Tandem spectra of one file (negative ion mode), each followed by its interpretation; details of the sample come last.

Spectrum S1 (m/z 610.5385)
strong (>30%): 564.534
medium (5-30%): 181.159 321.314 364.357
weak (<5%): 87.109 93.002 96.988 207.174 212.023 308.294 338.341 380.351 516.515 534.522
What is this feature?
Composition C37H72NO5-; not identified further. Class: Sphingolipids. (p = 1.00). tR 8.7 min. Collision energy 35.
Peaks: 181.159 C12H21O- | 321.314 C22H41O- | 364.357 C24H46NO- | 534.522 C35H68NO2- (loss of C2H4O3) | 564.534 C36H70NO3- (loss of CH2O2)

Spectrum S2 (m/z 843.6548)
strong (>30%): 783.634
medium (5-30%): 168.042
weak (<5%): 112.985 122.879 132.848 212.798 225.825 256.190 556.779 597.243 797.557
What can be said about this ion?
Level 3: SM 41:2;O2 | C46H91N2O6P | [M+HCOO]-. tR 8.7 min. Collision energy 35.
Peaks: 168.042 C4H11NO4P- | 783.634 C45H88N2O6P- (loss of C2H4O2)

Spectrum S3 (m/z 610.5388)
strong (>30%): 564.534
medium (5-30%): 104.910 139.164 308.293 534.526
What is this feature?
Composition C37H72NO5-; not identified further. (p = 1.00). tR 8.7 min. Collision energy 35.
Peaks: 308.293 C20H38NO- | 534.526 C35H68NO2- (loss of C2H4O3) | 564.534 C36H70NO3- (loss of CH2O2)

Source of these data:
Organism: Homo sapiens
Instrument: Obitrap ID-X Tribrid
Study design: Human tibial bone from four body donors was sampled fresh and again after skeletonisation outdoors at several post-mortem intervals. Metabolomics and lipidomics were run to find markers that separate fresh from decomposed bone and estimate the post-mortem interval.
Sample: method: HILIC, negative ESI, metabolomics; time: 219 days post-mortem; clinical group: deceased body donor; material: tibial bone; decomposition stage: Skeletonised
Data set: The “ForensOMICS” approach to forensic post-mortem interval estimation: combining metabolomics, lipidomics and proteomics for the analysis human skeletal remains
